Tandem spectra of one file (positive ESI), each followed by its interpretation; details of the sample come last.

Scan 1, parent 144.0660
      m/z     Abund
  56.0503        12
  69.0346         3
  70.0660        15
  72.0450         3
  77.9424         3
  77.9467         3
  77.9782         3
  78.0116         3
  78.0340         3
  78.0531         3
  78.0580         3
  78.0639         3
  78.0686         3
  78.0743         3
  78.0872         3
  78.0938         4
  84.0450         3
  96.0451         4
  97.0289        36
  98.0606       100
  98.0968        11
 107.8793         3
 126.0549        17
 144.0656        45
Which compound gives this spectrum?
Ion formula C6H10NO3+; adduct and structure open. tR 481 s.
Peak assignments: 56.0503 C3H6N+ (C3H4O3 lost); 70.0660 C4H8N+ (C2H2O3 lost); 97.0289 C5H5O2+ (CH5NO lost); 98.0606 C5H8NO+ (CH2O2 lost); 126.0549 C6H8NO2+ (H2O lost); 144.0656 C6H10NO3+ (precursor)

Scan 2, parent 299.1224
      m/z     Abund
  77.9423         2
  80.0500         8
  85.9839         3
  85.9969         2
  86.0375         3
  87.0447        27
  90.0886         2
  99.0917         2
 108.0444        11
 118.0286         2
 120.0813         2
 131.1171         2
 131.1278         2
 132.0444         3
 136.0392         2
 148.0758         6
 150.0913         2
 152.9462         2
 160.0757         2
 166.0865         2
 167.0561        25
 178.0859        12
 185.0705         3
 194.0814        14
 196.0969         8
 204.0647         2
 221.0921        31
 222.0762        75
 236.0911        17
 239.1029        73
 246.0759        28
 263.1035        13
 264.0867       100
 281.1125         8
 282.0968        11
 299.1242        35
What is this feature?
Ion formula C13H19N2O6+; adduct and structure open. tR 481 s.
Peak assignments: 80.0500 C5H6N+; 87.0447 C4H7O2+; 108.0444 C6H6NO+ (C7H13NO5 lost); 148.0758 C9H10NO+ (C4H9NO5 lost); 167.0561 C5H11O6+ (C8H8N2 lost); 178.0859 C10H12NO2+ (C3H7NO4 lost); 194.0814 C10H12NO3+ (C3H7NO3 lost); 196.0969 C10H14NO3+ (C3H5NO3 lost); 221.0921 C11H13N2O3+ (C2H6O3 lost); 222.0762 C11H12NO4+ (C2H7NO2 lost); 236.0911 C12H14NO4+ (CH5NO2 lost); 239.1029 C11H15N2O4+ (C2H4O2 lost); 246.0759 C13H12NO4+ (2 H2O + NH3 lost); 263.1035 C13H15N2O4+ (2 H2O lost); 264.0867 C13H14NO5+ (H2O + NH3 lost); 281.1125 C13H17N2O5+ (H2O lost); 282.0968 C13H16NO6+ (NH3 lost); 299.1242 C13H19N2O6+ (precursor)

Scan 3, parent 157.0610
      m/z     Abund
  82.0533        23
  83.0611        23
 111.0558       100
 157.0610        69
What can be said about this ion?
Ion formula C6H9N2O3+; adduct and structure open. Likely class: Azoles. tR 495 s.
Peak assignments: 83.0611 C4H7N2+ (C2H2O3 lost); 111.0558 C5H7N2O+ (CH2O2 lost); 157.0610 C6H9N2O3+ (precursor)

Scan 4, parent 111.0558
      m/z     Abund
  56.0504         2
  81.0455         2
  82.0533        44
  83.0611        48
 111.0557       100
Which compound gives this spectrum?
Ion formula C5H7N2O+; adduct and structure open. Likely class: Azoles. Possibly formed in the source. tR 496 s.
Peak assignments: 81.0455 C4H5N2+ (CH2O lost); 83.0611 C4H7N2+ (CO lost); 111.0557 C5H7N2O+ (precursor)

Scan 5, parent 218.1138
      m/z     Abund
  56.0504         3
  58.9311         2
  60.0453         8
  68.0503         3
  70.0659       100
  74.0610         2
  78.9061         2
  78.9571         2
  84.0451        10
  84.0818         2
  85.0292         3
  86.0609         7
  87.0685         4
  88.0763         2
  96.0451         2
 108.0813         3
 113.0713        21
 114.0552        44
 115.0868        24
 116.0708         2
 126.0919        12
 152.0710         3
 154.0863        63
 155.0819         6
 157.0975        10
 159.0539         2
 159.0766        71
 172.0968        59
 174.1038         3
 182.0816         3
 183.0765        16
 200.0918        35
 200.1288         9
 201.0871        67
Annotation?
[M+H]+ of C8H15N3O4. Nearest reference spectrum Acetylcitrulline, CC(=O)NC(CCCNC(N)=O)C(=O)O; the fit is partial, so an isomer is as likely. Class: Organic acids and derivatives > Carboxylic acids and derivatives. tR 499 s.
Peak assignments: 60.0453 C2H6NO+ (C6H10N2O3 lost); 70.0659 C4H8N+ (C4H8N2O4 lost); 86.0609 C4H8NO+ (C4H8N2O3 lost); 113.0713 C5H9N2O+ (C3H7NO3 lost); 114.0552 C5H8NO2+ (C3H8N2O2 lost); 115.0868 C5H11N2O+ (C3H5NO3 lost); 155.0819 C7H11N2O2+ (CH5NO2 lost); 157.0975 C7H13N2O2+ (CH3NO2 lost); 159.0766 C6H11N2O3+ (C2H5NO lost); 183.0765 C8H11N2O3+ (H2O + NH3 lost); 201.0871 C8H13N2O4+ (NH3 lost)

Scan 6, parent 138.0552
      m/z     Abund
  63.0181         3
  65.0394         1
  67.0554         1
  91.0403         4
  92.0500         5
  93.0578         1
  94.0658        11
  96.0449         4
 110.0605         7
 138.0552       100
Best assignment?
Ion formula C7H8NO2+; adduct and structure open. Likely class: Pyridines and derivatives. tR 500 s.
Peak assignments: 65.0394 C5H5+ (C2H3NO2 lost); 67.0554 C5H7+ (C2HNO2 lost); 92.0500 C6H6N+ (CH2O2 lost); 94.0658 C6H8N+ (CO2 lost); 96.0449 C5H6NO+ (C2H2O lost); 110.0605 C6H8NO+ (CO lost); 138.0552 C7H8NO2+ (precursor)

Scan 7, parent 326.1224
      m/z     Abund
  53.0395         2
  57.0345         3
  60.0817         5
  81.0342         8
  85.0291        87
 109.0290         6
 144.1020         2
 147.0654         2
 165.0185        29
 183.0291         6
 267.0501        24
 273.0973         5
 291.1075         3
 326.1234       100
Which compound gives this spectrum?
Ion formula C15H20NO7+; adduct and structure open. tR 508 s.
Peak assignments: 60.0817 C3H10N+; 81.0342 C5H5O+; 85.0291 C4H5O2+; 109.0290 C6H5O2+; 165.0185 C8H5O4+ (C7H15NO3 lost); 183.0291 C8H7O5+ (C7H13NO2 lost); 267.0501 C12H11O7+ (C3H9N lost); 273.0973 C12H17O7+ (C3H3N lost); 326.1234 C15H20NO7+ (precursor)

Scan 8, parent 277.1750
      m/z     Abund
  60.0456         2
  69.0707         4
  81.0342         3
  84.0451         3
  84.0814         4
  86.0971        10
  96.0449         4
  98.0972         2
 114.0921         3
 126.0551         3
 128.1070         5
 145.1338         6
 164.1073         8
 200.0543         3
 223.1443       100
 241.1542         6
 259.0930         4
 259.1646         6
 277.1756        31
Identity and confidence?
C12H25N2O5+; most likely C12H24N2O5 as [M+H]+. No structure assigned. Likely class: Organooxygen compounds. tR 513 s.
Peak assignments: 69.0707 C5H9+; 84.0814 C5H10N+ (C7H15NO5 lost); 86.0971 C5H12N+ (C7H13NO5 lost); 128.1070 C7H14NO+ (C5H11NO4 lost); 145.1338 C7H17N2O+ (C5H8O4 lost); 164.1073 C10H14NO+ (C2H11NO4 lost); 223.1443 C12H19N2O2+ (3 H2O lost); 241.1542 C12H21N2O3+ (2 H2O lost); 259.1646 C12H23N2O4+ (H2O lost); 277.1756 C12H25N2O5+ (precursor)
Chance of each structure for C12H24N2O5 [M+H]+: CC(=O)NCCCCCNCC(=O)C(O)C(O)CO (in silico) (15%); CC(=O)NCCCCCNCC1(O)OCC(O)C1O (in silico) (5%); none of these (80%)

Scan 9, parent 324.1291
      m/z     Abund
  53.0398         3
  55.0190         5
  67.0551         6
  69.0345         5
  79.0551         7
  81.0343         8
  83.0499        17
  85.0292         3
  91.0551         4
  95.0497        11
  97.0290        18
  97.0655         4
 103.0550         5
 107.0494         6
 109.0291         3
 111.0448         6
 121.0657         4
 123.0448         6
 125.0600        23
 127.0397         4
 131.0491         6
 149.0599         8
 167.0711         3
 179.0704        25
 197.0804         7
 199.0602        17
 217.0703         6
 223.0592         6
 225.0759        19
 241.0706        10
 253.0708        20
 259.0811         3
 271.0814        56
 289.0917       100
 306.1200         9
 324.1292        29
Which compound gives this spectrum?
C12H22NO9+; most likely C12H18O9 as [M+NH4]+. No structure assigned. tR 520 s.
Peak assignments: 55.0190 C3H3O+; 67.0551 C5H7+; 69.0345 C4H5O+; 79.0551 C6H7+; 81.0343 C5H5O+; 83.0499 C5H7O+; 95.0497 C6H7O+; 97.0290 C5H5O2+; 103.0550 C8H7+; 107.0494 C7H7O+; 111.0448 C6H7O2+; 123.0448 C7H7O2+; 125.0600 C7H9O2+ (C5H13NO7 lost); 127.0397 C6H7O3+ (C6H15NO6 lost); 131.0491 C9H7O+ (C3H15NO8 lost); 149.0599 C9H9O2+ (C3H13NO7 lost); 179.0704 C10H11O3+ (C2H11NO6 lost); 197.0804 C10H13O4+ (C2H9NO5 lost); 199.0602 C9H11O5+ (C3H11NO4 lost); 217.0703 C9H13O6+ (C3H9NO3 lost); 223.0592 C11H11O5+ (CH11NO4 lost); 225.0759 C11H13O5+ (CH9NO4 lost); 241.0706 C11H13O6+ (CH9NO3 lost); 253.0708 C12H13O6+ (H9NO3 lost); 271.0814 C12H15O7+ (2 H2O + NH3 lost); 289.0917 C12H17O8+ (H2O + NH3 lost); 306.1200 C12H20NO8+ (H2O lost); 324.1292 C12H22NO9+ (precursor)

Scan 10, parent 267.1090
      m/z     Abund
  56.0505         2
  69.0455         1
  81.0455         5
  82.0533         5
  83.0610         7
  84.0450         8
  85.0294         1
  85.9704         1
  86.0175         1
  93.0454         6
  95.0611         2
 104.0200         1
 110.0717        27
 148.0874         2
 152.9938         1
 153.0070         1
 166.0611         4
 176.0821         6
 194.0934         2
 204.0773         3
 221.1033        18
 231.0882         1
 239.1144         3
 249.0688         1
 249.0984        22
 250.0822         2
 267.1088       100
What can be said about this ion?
C11H15N4O4+; most likely C11H14N4O4 as [M+H]+. No structure assigned. Likely class: Carboxylic acids and derivatives. tR 527 s.
Peak assignments: 56.0505 C3H6N+; 81.0455 C4H5N2+ (C7H10N2O4 lost); 83.0610 C4H7N2+ (C7H8N2O4 lost); 84.0450 C4H6NO+ (C7H9N3O3 lost); 93.0454 C5H5N2+ (C6H10N2O4 lost); 95.0611 C5H7N2+ (C6H8N2O4 lost); 110.0717 C5H8N3+ (C6H7NO4 lost); 148.0874 C8H10N3+ (C3H5NO4 lost); 166.0611 C7H8N3O2+ (C4H7NO2 lost); 176.0821 C9H10N3O+ (C2H5NO3 lost); 194.0934 C9H12N3O2+ (C2H3NO2 lost); 204.0773 C10H10N3O2+ (CH5NO2 lost); 221.1033 C10H13N4O2+ (CH2O2 lost); 239.1144 C10H15N4O3+ (CO lost); 249.0984 C11H13N4O3+ (H2O lost); 250.0822 C11H12N3O4+ (NH3 lost); 267.1088 C11H15N4O4+ (precursor)
Chance of each structure for C11H14N4O4 [M+H]+: O=C1CCC(C(=O)NC(Cc2cnc[nH]2)C(=O)O)N1 (59%); none of these (41%)

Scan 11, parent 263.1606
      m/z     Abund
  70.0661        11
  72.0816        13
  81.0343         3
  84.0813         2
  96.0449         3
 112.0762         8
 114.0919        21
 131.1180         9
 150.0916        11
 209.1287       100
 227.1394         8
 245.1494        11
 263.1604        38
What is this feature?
C11H23N2O5+; most likely C11H22N2O5 as [M+H]+. No structure assigned. tR 528 s.
Peak assignments: 70.0661 C4H8N+ (C7H15NO5 lost); 72.0816 C4H10N+ (C7H13NO5 lost); 112.0762 C6H10NO+ (C5H13NO4 lost); 114.0919 C6H12NO+ (C5H11NO4 lost); 131.1180 C6H15N2O+ (C5H8O4 lost); 150.0916 C9H12NO+ (C2H11NO4 lost); 209.1287 C11H17N2O2+ (3 H2O lost); 227.1394 C11H19N2O3+ (2 H2O lost); 245.1494 C11H21N2O4+ (H2O lost); 263.1604 C11H23N2O5+ (precursor)
Chance of each structure for C11H22N2O5 [M+H]+: CC(=O)NCCCCNCC(=O)C(O)C(O)CO (in silico) (14%); none of these (86%)

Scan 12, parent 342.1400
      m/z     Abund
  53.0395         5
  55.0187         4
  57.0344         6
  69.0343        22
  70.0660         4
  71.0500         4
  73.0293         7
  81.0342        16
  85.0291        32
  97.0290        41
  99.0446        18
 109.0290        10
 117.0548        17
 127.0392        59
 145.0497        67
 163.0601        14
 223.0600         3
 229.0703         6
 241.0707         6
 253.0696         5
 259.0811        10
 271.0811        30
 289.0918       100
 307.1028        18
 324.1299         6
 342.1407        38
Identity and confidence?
C12H24NO10+; most likely C12H20O10 as [M+NH4]+. No structure assigned. tR 531 s.
Peak assignments: 53.0395 C4H5+; 57.0344 C3H5O+; 69.0343 C4H5O+; 71.0500 C4H7O+; 73.0293 C3H5O2+; 81.0342 C5H5O+; 85.0291 C4H5O2+; 97.0290 C5H5O2+; 99.0446 C5H7O2+; 109.0290 C6H5O2+; 117.0548 C5H9O3+; 127.0392 C6H7O3+; 145.0497 C6H9O4+ (C6H15NO6 lost); 163.0601 C6H11O5+ (C6H13NO5 lost); 229.0703 C10H13O6+ (C2H11NO4 lost); 241.0707 C11H13O6+ (CH11NO4 lost); 253.0696 C12H13O6+ (H11NO4 lost); 259.0811 C11H15O7+ (CH9NO3 lost); 271.0811 C12H15O7+ (H9NO3 lost); 289.0918 C12H17O8+ (2 H2O + NH3 lost); 307.1028 C12H19O9+ (H2O + NH3 lost); 324.1299 C12H22NO9+ (H2O lost); 342.1407 C12H24NO10+ (precursor)

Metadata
Species: Homo sapiens
Instrument: Thermo Q Exactive HF hybrid Orbitrap
Material: feces
Time: infancy
Clinical group: peanut allergic
Run details: allergic infant: Allergic infant; chromatography: HILIC; SeQuant ZIC-pHILIC (150 x 2.1 mm,5um)
Dataset: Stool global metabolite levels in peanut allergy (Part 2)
